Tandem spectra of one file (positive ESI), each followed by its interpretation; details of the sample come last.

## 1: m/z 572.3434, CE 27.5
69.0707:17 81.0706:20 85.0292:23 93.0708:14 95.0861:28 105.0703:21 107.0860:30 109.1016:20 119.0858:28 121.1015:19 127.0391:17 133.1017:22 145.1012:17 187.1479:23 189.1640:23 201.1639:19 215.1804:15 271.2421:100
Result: Assigned ions: 271.2421 C20H31+, 119.0858 C9H11+, 107.0860 C8H11+, 95.0861 C7H11+. Likely formula C29H46O10 ([M+NH4]+, ion C29H50NO10+). (p = 0.98).

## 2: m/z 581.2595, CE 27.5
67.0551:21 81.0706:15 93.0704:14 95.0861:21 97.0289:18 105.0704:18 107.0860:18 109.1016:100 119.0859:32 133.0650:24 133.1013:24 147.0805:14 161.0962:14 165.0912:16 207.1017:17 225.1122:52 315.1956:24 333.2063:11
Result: Composition C29H41O12+; not identified further. (p = 0.99).

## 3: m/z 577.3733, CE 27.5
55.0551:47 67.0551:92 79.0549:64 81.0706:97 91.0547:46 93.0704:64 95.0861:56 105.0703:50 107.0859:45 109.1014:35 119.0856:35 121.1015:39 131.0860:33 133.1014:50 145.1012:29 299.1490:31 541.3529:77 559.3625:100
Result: Peaks explained: 559.3625 C33H51O7+, 541.3529 C33H49O6+, 93.0704 C7H9+, 81.0706 C6H9+, 79.0549 C6H7+, 67.0551 C5H7+. Composition C33H53O8+; not identified further. (p = 0.93).

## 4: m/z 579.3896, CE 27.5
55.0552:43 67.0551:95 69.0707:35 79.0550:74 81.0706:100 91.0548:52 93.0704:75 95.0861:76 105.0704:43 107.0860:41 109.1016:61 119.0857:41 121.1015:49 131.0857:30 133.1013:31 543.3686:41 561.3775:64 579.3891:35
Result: Fragment formulas: 95.0861 C7H11+, 81.0706 C6H9+, 67.0551 C5H7+. Composition C33H55O8+; not identified further. (p = 0.97).

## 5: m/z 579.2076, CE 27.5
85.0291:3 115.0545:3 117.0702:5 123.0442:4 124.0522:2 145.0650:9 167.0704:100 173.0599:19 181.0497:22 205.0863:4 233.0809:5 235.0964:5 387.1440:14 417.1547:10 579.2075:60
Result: Composition C28H35O13+; not identified further. (p = 1.00).

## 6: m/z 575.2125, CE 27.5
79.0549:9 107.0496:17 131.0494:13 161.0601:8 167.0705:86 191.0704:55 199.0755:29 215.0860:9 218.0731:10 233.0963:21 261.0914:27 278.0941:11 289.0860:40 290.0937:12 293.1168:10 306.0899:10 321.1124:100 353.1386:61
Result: Composition C29H35O12+; not identified further. (p = 0.99).

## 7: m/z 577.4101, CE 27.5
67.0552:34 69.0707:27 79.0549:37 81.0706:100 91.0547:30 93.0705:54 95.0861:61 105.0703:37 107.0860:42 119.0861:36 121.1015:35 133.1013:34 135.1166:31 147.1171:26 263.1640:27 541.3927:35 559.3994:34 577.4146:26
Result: Composition C34H57O7+; not identified further. (p = 0.97).

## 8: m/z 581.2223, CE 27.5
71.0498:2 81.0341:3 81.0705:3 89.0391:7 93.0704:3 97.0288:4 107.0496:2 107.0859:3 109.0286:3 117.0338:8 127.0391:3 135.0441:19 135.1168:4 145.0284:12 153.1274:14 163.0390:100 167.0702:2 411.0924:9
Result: Composition C28H37O13+; not identified further. (p = 0.96).

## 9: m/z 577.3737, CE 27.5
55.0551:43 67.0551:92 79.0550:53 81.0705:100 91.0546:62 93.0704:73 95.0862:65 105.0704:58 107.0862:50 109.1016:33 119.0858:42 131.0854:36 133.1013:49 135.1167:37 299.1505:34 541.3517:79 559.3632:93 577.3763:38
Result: Composition C33H53O8+; not identified further. (p = 0.93).

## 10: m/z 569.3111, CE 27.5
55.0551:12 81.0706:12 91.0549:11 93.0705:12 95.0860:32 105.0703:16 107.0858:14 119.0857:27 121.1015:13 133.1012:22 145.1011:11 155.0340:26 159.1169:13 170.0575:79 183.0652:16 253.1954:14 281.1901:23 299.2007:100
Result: Composition C33H45O8+; not identified further. (p = 0.97).

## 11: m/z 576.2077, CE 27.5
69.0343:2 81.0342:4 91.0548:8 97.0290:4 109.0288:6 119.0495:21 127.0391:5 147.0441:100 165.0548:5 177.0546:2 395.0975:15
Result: Fragments: 395.0975 C18H19O10+, 147.0441 C9H7O2+, 119.0495 C8H7O+. Likely formula C28H30O12 ([M+NH4]+, ion C28H34NO12+). (p = 0.99).

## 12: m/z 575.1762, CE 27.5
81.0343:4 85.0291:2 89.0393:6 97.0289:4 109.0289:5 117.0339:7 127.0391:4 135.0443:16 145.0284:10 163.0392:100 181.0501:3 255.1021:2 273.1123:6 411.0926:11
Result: Likely formula C28H30O13 ([M+H]+, ion C28H31O13+). (p = 0.88).

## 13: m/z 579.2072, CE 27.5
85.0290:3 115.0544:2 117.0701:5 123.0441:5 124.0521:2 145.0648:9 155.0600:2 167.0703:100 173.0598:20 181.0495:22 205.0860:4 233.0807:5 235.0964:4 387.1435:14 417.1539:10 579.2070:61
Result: Peaks explained: 417.1539 C22H25O8+, 387.1435 C21H23O7+, 181.0495 C9H9O4+, 173.0598 C11H9O2+, 167.0703 C9H11O3+, 145.0648 C10H9O+. Composition C28H35O13+; not identified further. Class: Lignan glycosides. (p = 1.00).

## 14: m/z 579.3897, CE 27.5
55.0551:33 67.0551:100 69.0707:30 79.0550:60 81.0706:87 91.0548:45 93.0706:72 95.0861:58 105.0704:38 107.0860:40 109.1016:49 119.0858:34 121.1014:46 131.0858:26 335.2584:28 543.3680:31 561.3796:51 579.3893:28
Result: Assigned ions: 81.0706 C6H9+, 67.0551 C5H7+. Composition C33H55O8+; not identified further. (p = 0.97).

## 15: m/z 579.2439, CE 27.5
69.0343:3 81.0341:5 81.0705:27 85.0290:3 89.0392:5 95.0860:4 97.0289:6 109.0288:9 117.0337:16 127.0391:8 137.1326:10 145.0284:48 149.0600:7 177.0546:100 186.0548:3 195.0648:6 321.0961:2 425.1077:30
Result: Likely formula C29H38O12 ([M+H]+, ion C29H39O12+). (p = 0.99).

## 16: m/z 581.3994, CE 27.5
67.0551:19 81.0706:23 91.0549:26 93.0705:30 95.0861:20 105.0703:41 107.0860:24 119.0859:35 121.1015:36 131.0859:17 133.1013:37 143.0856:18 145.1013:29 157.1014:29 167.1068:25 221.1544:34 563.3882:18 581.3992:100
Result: Main product ions: 133.1013 C10H13+, 121.1015 C9H13+, 119.0859 C9H11+, 105.0703 C8H9+. Likely formula C40H52O3 ([M+H]+, ion C40H53O3+). (p = 0.76).

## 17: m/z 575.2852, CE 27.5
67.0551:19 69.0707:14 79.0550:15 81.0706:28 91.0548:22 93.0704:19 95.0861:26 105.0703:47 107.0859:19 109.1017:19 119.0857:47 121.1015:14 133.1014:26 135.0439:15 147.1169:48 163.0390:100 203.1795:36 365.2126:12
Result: Composition C31H43O10+; not identified further. (p = 0.98).

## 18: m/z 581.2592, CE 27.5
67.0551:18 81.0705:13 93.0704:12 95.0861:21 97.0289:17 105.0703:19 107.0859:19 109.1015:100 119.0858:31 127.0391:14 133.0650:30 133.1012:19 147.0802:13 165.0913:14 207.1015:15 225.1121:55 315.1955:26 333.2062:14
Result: Composition C29H41O12+; not identified further. (p = 0.99).

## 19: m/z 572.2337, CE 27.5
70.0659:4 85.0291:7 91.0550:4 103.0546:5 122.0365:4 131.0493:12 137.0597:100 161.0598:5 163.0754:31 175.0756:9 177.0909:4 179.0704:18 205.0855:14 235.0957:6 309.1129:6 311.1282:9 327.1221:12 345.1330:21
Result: Likely formula C26H34O13 ([M+NH4]+, ion C26H38NO13+). (p = 0.96).

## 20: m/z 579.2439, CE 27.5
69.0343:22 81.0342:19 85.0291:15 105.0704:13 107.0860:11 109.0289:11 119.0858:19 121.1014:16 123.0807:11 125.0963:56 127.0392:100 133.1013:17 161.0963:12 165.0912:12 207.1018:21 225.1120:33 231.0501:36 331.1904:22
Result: Composition C29H39O12+; not identified further. (p = 0.96).

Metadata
Organism listed for the study: Solidago canadensis
Instrument: Q Exactive
Project: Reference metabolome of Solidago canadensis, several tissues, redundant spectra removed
